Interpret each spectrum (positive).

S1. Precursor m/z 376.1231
97.0285 2.1
107.0492 100.0 [C7H7O+]
108.0523 9.8
125.0235 18.4 [C6H5O3+]
137.0599 31.4 [C8H9O2+]
138.0631 2.7
143.0339 6.8 [C6H7O4+]
147.0441 4.5 [C9H7O2+]
161.0446 6.5 [C6H9O5+]
161.0599 7.6 [C10H9O2+]
179.0700 5.8 [C10H11O3+ (C5H11NO7 lost)]
203.0700 8.8 [C12H11O3+ (C3H11NO7 lost)]
204.0730 2.3
221.0801 2.5
339.0753 4.7
341.0898 2.6
Call: C15H22NO10+; most likely C15H18O10 as [M+NH4]+. No structure assigned. Estimated probability 0.94. Retention 1.2 min.

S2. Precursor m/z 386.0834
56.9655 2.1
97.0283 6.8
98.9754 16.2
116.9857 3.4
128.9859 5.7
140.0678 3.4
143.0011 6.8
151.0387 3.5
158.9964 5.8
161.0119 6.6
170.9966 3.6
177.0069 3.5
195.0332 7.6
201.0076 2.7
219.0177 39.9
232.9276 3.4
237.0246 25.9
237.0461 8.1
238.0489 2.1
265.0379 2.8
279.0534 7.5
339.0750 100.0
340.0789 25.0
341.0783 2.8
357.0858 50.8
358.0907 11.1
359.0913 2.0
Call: No confident match or formula. Retention 1.2 min.

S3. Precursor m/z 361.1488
85.0286 7.6 [C4H5O2+]
93.0700 3.2
97.0285 2.2
102.0912 2.6
121.0649 8.6 [C8H9O+]
123.0803 6.0 [C8H11O+]
127.0390 2.4
137.0598 9.2 [C8H9O2+]
139.0753 11.0 [C8H11O2+]
149.0598 5.5 [C9H9O2+]
167.0704 100.0 [C9H11O3+ (C7H14O6 lost)]
168.0739 10.1
183.0654 2.0
185.0808 2.1
199.0965 25.2 [C10H15O4+ (C6H10O5 lost)]
200.0997 2.5
Call: C16H25O9+; most likely C16H24O9 as [M+H]+. No structure assigned. Estimated probability 0.96. Retention 1.3 min.
Possible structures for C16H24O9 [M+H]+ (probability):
  COC(=O)C1=COC(OC2OC(CO)C(O)C(O)C2O)C2CCCC12 (in silico), p=0.13
  something else, p=0.87

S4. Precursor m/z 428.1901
69.0451 8.8
81.0700 3.8
119.0492 3.6
137.0597 100.0 [C8H9O2+]
140.0683 29.6
141.0714 6.9
147.0434 8.1 [C9H7O2+]
149.0611 6.1
153.0546 8.2 [C8H9O3+]
161.0600 20.6 [C10H9O2+]
162.0675 5.3
175.0756 4.8 [C11H11O2+]
179.0705 6.9 [C10H11O3+]
203.0700 32.3 [C12H11O3+]
221.0814 30.8 [C12H13O4+]
233.0812 5.1 [C13H13O4+ (C7H17NO5 lost)]
345.1325 5.1 [C19H21O6+ (CH9NO3 lost)]
381.6613 3.9
Call: C20H30NO9+; most likely C20H26O9 as [M+NH4]+. No structure assigned. Estimated probability 0.97. Retention 1.3 min.
Possible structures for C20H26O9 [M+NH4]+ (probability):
  COc1cc(C(O)C(CO)Oc2ccc(C(O)C(O)CO)cc2OC)ccc1O, p=0.49
  something else, p=0.51

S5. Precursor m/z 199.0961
74.0967 15.7
79.0544 7.2 [C6H7+ (C4H8O4 lost)]
85.0285 5.7 [C4H5O2+ (C6H10O2 lost)]
88.9686 5.4
93.0699 18.8 [C7H9+ (C3H6O4 lost)]
95.0490 9.9 [C6H7O+ (C4H8O3 lost)]
100.0756 5.6
107.0492 6.8 [C7H7O+ (C3H8O3 lost)]
121.0648 29.8 [C8H9O+ (C2H6O3 lost)]
123.0440 4.7 [C7H7O2+ (C3H8O2 lost)]
123.0804 15.7 [C8H11O+ (C2H4O3 lost)]
125.0026 9.2
128.9507 24.4
135.0803 5.8 [C9H11O+ (CH2O2 + H2O lost)]
135.9456 8.6
139.0753 33.7 [C8H11O2+ (C2H4O2 lost)]
140.0468 18.0 [C7H8O3+•]
146.9614 16.7
149.0594 10.2 [C9H9O2+ (CH6O2 lost)]
153.9559 5.4
154.0863 4.7
155.0704 6.1 [C8H11O3+ (C2H4O lost)]
158.9614 9.7
167.0703 100.0 [C9H11O3+ (CH4O lost)]
168.0737 11.2
174.9850 8.1
176.9826 8.2
181.0856 7.2 [C10H13O3+ (H2O lost)]
Call: C10H15O4+; most likely C10H14O4 as [M+H]+. No structure assigned. Estimated probability 0.99. Retention 1.3 min.

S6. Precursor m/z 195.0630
58.0656 37.4
79.0545 3.2
81.0336 16.4 [C5H5O+ (C3H7NaO3 lost)]
89.0596 10.3 [C4H9O2+ (C4H3NaO2 lost)]
91.0543 7.9 [C7H7+ (CH5NaO4 lost)]
93.0700 29.9 [C7H9+ (CH3NaO4 lost)]
105.0696 6.0
107.0493 10.7 [C7H7O+ (CH5NaO3 lost)]
107.0854 16.7
109.0285 15.3 [C6H5O2+ (C2H7NaO2 lost)]
109.0648 5.7 [C7H9O+ (CH3NaO3 lost)]
131.0852 9.2
133.1007 4.6
135.0440 100.0 [C8H7O2+ (H5NaO2 lost)]
135.0804 8.3
136.0475 8.9
137.0596 10.8 [C8H9O2+ (H3NaO2 lost)]
138.0661 5.2
145.0282 5.9
149.0596 7.3
149.0962 16.6
150.0909 10.0
163.0384 3.2
168.1018 19.7
177.0550 12.5
177.0908 12.1
178.0858 12.3
195.0629 52.1 [precursor]
Call: Composition C8H12NaO4+; not identified further. This ion alone may not settle the call. Estimated probability 0.93. Retention 1.3 min.

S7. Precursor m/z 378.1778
85.0287 6.6 [C4H5O2+]
121.0649 7.0 [C8H9O+]
123.0438 2.4
123.0806 2.2
137.0598 10.0 [C8H9O2+]
139.0754 8.8 [C8H11O2+]
140.0465 2.3
149.0591 2.6
155.0702 6.9 [C8H11O3+]
167.0703 100.0 [C9H11O3+]
168.0736 8.9
181.0858 25.9 [C10H13O3+ (C6H15NO6 lost)]
195.0425 2.0
199.0607 7.2 [C9H11O5+ (C7H17NO4 lost)]
199.0964 71.2 [C10H15O4+ (C6H13NO5 lost)]
200.0993 4.0
Call: C16H28NO9+; most likely C16H24O9 as [M+NH4]+. No structure assigned. Estimated probability 0.96. Retention 1.4 min.

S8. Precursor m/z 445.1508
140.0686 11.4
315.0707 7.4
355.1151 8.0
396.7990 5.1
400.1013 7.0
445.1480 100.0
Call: Unassigned. Retention 1.4 min.

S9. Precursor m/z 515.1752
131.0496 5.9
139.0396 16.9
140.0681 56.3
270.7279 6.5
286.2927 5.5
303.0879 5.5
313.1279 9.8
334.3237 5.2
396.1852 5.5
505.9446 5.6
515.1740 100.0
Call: Unassigned. Retention 1.5 min.

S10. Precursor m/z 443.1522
81.0309 0.7
83.0105 0.7 [C2H4NaO2+]
95.0104 3.4 [C3H4NaO2+]
96.0180 0.8
112.0130 0.9
113.0208 3.8 [C3H6NaO3+]
140.0682 12.2
157.0476 0.8 [C5H10NaO4+]
173.0212 0.6
185.0422 5.5 [C6H10NaO5+]
191.0309 0.6
201.0368 2.9 [C6H10NaO6+]
203.0513 2.0
206.0551 17.4 [C9H11NaO4+•]
207.0604 3.2
249.0732 2.1 [C11H14NaO5+ (C7H14O6 lost)]
259.0781 6.4 [C9H16NaO7+ (C9H12O4 lost)]
281.1007 0.6
304.6966 0.5
413.1416 2.1 [C17H26NaO10+ (CH2O lost)]
414.1433 0.7
443.1523 100.0 [precursor]
Call: C18H28NaO11+; most likely C18H28O11 as [M+Na]+. No structure assigned. Estimated probability 0.92. Retention 1.5 min.

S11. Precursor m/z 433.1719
57.0344 6.9 [C3H5O+]
61.0290 5.8 [C2H5O2+]
69.0341 13.3 [C4H5O+]
73.0290 26.7 [C3H5O2+]
85.0284 48.3 [C4H5O2+]
97.0284 46.5 [C5H5O2+]
115.0394 26.2 [C5H7O3+]
121.0649 51.5 [C8H9O+]
127.0393 24.9 [C6H7O3+]
133.0500 10.6 [C5H9O4+]
140.0689 11.1
145.0503 29.9 [C6H9O4+]
145.0649 93.4 [C10H9O+]
146.0681 9.8
159.0806 9.3 [C11H11O+]
163.0632 8.1
163.0753 48.2 [C10H11O2+]
164.0786 7.1
175.0753 76.5 [C11H11O2+]
187.0747 59.3 [C12H11O2+]
205.0481 8.1
205.0866 31.3 [C12H13O3+]
217.0859 100.0 [C13H13O3+]
229.0862 10.6 [C14H13O3+]
235.0975 29.0 [C13H15O4+ (C6H14O7 lost)]
247.0972 11.9
299.7790 6.9
362.4202 6.6
Call: Composition C19H29O11+; not identified further. Estimated probability 0.96. Retention 1.6 min.

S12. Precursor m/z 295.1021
57.0340 33.3 [C3H5O+]
58.0657 2.1
59.0495 2.2
61.0289 12.5 [C2H5O2+]
69.0338 40.2 [C4H5O+]
71.0131 2.9
73.0287 100.0 [C3H5O2+]
85.0285 63.5 [C4H5O2+]
86.0320 2.1
87.0443 16.8 [C4H7O2+]
97.0285 78.2 [C5H5O2+ (C6H14O7 lost)]
97.1016 2.8
98.0321 2.9
99.0442 7.0 [C5H7O2+ (C6H12O7 lost)]
103.0387 2.2
104.0704 2.5
105.0702 2.7
107.0493 2.2
115.0390 75.1 [C5H7O3+ (C6H12O6 lost)]
116.0423 3.4
127.0389 21.6 [C6H7O3+ (C5H12O6 lost)]
133.0497 26.7 [C5H9O4+ (C6H10O5 lost)]
133.0649 5.9 [C9H9O+ (C2H10O8 lost)]
145.0494 21.0 [C6H9O4+ (C5H10O5 lost)]
147.0442 6.6 [C9H7O2+ (C2H12O7 lost)]
150.0776 23.1
161.0594 17.6 [C10H9O2+ (CH10O7 lost)]
193.0864 8.5
Call: Composition C11H19O9+; not identified further. Estimated probability 1.00. Retention 1.6 min.
Possible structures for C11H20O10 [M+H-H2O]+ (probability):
  Vicianose, OC1COC(OCC2OC(O)C(O)C(O)C2O)C(O)C1O, p=0.15
  O=CC(O)C(O)C(O)COC1OC(CO)C(O)C(O)C1O, p=0.03
  something else, p=0.82

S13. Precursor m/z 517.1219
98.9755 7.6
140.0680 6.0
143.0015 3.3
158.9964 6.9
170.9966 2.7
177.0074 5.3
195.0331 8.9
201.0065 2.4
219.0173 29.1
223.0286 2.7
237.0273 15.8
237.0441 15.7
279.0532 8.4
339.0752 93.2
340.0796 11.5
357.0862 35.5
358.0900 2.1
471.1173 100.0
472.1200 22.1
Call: No annotation. Retention 1.6 min.

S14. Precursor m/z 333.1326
137.0597 92.8 [C8H9O2+ (C10H12O4 lost)]
138.0631 7.4
167.0704 100.0 [C9H11O3+ (C9H10O3 lost)]
168.0738 10.7
283.0956 2.6
288.0991 4.7
Call: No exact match. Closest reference: Epiafzelechin Trimethyl Ether, COc1ccc(C2Oc3cc(OC)cc(OC)c3CC2O)cc1 ([M+H]+ 317.1384), shifted by +15.9949 (+O). 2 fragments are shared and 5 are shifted. Formula C18H20O6, [M+H]+. Most simply an extra oxygen (hydroxylated or oxidized form), position undetermined. The link is tentative. Retention 1.6 min.

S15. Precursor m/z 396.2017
91.0543 3.4
91.9279 2.7
93.0701 3.1
121.0651 19.4 [C8H9O+]
135.0806 16.7 [C9H11O+]
135.1170 2.7
137.0598 100.0 [C8H9O2+]
138.0633 5.0
140.0690 3.6
153.0912 10.8 [C9H13O2+]
163.0755 23.3 [C10H11O2+]
167.0703 96.3 [C9H11O3+]
168.0736 9.0
179.0464 5.5
181.0860 22.6 [C10H13O3+]
182.0900 2.7
199.0964 31.0 [C10H15O4+ (C10H15NO3 lost)]
200.0996 4.2
236.0630 15.4
315.1241 4.3 [C18H19O5+ (C2H11NO2 lost)]
361.0887 2.9
Call: C20H30NO7+; most likely C20H26O7 as [M+NH4]+. No structure assigned. Estimated probability 0.98. Retention 1.6 min.

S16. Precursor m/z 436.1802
69.0338 7.5 [C4H5O+]
85.0286 5.8 [C4H5O2+]
87.0441 8.0 [C4H7O2+]
97.0285 9.8 [C5H5O2+]
103.0390 2.7
107.0492 100.0 [C7H7O+]
108.0523 8.3
115.0389 17.9 [C5H7O3+]
123.0439 3.4
131.0492 7.1 [C9H7O+]
133.0496 13.9 [C5H9O4+]
145.0496 2.3
149.0600 3.4
173.0593 4.3 [C11H9O2+]
177.0911 25.8 [C11H13O2+]
178.0936 4.0
191.0704 5.3 [C11H11O3+]
221.1180 6.1 [C13H17O3+]
407.1012 3.0
Call: C18H30NO11+; most likely C18H26O11 as [M+NH4]+. No structure assigned. Estimated probability 0.96. Retention 1.6 min.
Possible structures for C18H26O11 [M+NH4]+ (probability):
  OCc1ccccc1OC1OC(COC2OCC(O)(CO)C2O)C(O)C(O)C1O, p=0.07
  OCc1ccc(OC2OC(COC3OCC(O)(CO)C3O)C(O)C(O)C2O)cc1, p=0.07
  OCC1(O)COC(OCC2OC(OCc3ccc(O)cc3)C(O)C(O)C2O)C1O, p=0.06
  OCC1OC(OCc2ccc(O)cc2)C(O)C(O)C1(O)C1OCC(O)(CO)C1O, p=0.04
  something else, p=0.76

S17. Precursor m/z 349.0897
137.0598 3.1
153.0545 5.7 [C8H9O3+ (C7H9NaO5 lost)]
153.0911 4.3 [C9H13O2+ (C6H5NaO6 lost)]
154.0583 6.0
171.1020 6.7 [C9H15O3+ (C6H3NaO5 lost)]
185.0421 77.8 [C6H10NaO5+ (C9H8O3 lost)]
185.0798 10.3
186.0457 4.1
186.0843 13.9
187.0365 22.4 [C9H8NaO3+ (C6H10O5 lost)]
285.1833 5.1
303.1942 1.6
330.2623 1.7
331.1916 3.4
349.0897 100.0 [precursor]
Call: C15H18NaO8+; most likely C15H18O8 as [M+Na]+. No structure assigned. Estimated probability 0.94. Retention 1.7 min.
Possible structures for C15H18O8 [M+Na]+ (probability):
  O=C(C=Cc1ccccc1O)OC1OC(CO)C(O)C(O)C1O, p=0.08
  O=C(O)C=Cc1ccccc1OC1OC(CO)C(O)C(O)C1O, p=0.05
  O=C(O)C=Cc1ccc(OC2OC(CO)C(O)C(O)C2O)cc1, p=0.05
  Coumaroyl Hexoside, O=C(C=Cc1ccc(O)cc1)OC1OC(CO)C(O)C(O)C1O, p=0.05
  something else, p=0.77

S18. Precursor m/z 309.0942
57.0339 2.7
69.0340 5.0 [C4H5O+]
71.0494 20.3 [C4H7O+]
73.0287 4.5 [C3H5O2+]
75.0444 13.8 [C3H7O2+]
83.0494 2.5
85.0285 81.9 [C4H5O2+]
86.0320 1.9
87.0444 3.9 [C4H7O2+]
97.0285 6.2 [C5H5O2+]
99.0444 2.4
109.1014 10.5 [C8H13+ (C5H5NaO7 lost)]
121.0285 2.5
123.0799 2.3
127.0394 5.1 [C6H7O3+ (C7H11NaO4 lost)]
127.1119 10.4 [C8H15O+ (C5H3NaO6 lost)]
129.0547 18.0 [C6H9O3+ (C7H9NaO4 lost)]
133.0649 2.6
147.0441 46.5 [C9H7O2+ (C4H11NaO5 lost)]
147.0650 6.5 [C6H11O4+ (C7H7NaO3 lost)]
148.0475 2.5
151.0391 6.6 [C8H7O3+ (C5H11NaO4 lost)]
161.0594 8.5 [C10H9O2+ (C3H9NaO5 lost)]
209.1535 10.3
227.1644 11.4
229.0726 13.0
285.9770 2.2
309.0939 100.0 [precursor]
Call: C13H18NaO7+; most likely C13H18O7 as [M+Na]+. No structure assigned. Estimated probability 0.94. Retention 1.7 min.

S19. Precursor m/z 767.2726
185.0420 4.4 [C6H10NaO5+]
232.0705 10.7 [C11H13NaO4+•]
233.0780 8.3 [C11H14NaO4+]
395.1312 100.0 [C17H24NaO9+]
396.1347 17.7
Call: Composition C34H48NaO18+; not identified further. Estimated probability 0.98. Retention 1.7 min.

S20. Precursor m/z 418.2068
97.0281 10.9 [C5H5O2+]
101.8616 7.7
105.0700 6.3 [C8H9+]
107.0493 12.3 [C7H7O+]
109.0030 5.9
121.0653 6.5 [C8H9O+]
123.0445 7.4 [C7H7O2+]
127.0387 8.0 [C6H7O3+]
133.0646 33.3 [C9H9O+]
137.0597 37.0 [C8H9O2+]
161.0598 100.0 [C10H9O2+]
165.0909 8.7 [C10H13O2+]
167.0707 9.5 [C9H11O3+]
175.8011 7.2
179.0712 9.1 [C10H11O3+]
193.0855 57.0 [C11H13O3+]
211.0965 14.4 [C11H15O4+]
317.0838 56.8
377.0847 9.2
Call: C19H32NO9+; most likely C19H28O9 as [M+NH4]+. No structure assigned. Estimated probability 0.96. Retention 1.7 min.
Possible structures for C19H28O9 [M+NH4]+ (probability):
  CCOCC=Cc1cc(OC)c(OC2OC(CO)C(O)C(O)C2O)c(OC)c1, p=0.21
  CCOC1C(O)C(CO)OC(Oc2c(OC)cc(C=CCO)cc2OC)C1O, p=0.16
  something else, p=0.63

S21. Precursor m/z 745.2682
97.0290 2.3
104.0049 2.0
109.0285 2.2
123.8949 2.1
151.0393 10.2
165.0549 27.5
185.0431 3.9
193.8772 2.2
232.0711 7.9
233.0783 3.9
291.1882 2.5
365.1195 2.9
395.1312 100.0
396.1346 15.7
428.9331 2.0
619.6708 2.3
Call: Unknown. Retention 1.8 min.

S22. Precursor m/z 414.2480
60.0449 45.6 [C2H6NO+]
69.0338 5.6 [C4H5O+]
71.0495 16.0 [C4H7O+]
85.0285 23.4 [C4H5O2+]
87.0439 5.0 [C4H7O2+]
91.0542 24.1 [C7H7+]
97.0284 5.3 [C5H5O2+]
104.1070 42.2 [C5H14NO+]
105.0337 14.8 [C7H5O+]
105.0697 8.0 [C8H9+]
107.0493 8.3 [C7H7O+]
115.0391 16.1 [C5H7O3+]
132.0655 49.4 [C5H10NO3+]
133.0494 5.0 [C5H9O4+]
133.0651 8.0 [C9H9O+]
140.0683 23.1
145.0499 5.7 [C6H9O4+]
167.0704 6.1 [C9H11O3+]
175.0370 18.9
184.0737 31.0 [C9H12O4+•]
199.1310 5.0
324.1974 5.0 [C21H26NO2+ (H10O5 lost)]
342.2053 6.1 [C21H28NO3+ (H8O4 lost)]
360.2198 5.1
378.2268 30.0 [C21H32NO5+ (2 H2O lost)]
396.2396 51.9 [C21H34NO6+ (H2O lost)]
397.2414 23.8
414.2497 100.0 [precursor]
Call: Formula C21H35NO7 ([M+H]+), rings plus double bonds: 5. No structure assigned. Retention 1.8 min.

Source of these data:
Source: Mus musculus
Acquired on: Q Exactive
Study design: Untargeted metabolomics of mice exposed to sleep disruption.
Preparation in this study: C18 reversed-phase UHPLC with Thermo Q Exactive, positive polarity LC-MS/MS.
Treatment: sleep disruption (group not specified)
Strain: C57BL/6N
Method: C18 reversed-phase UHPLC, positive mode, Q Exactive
Dataset: ONR MouseStudy
Keywords: Sleep disruption
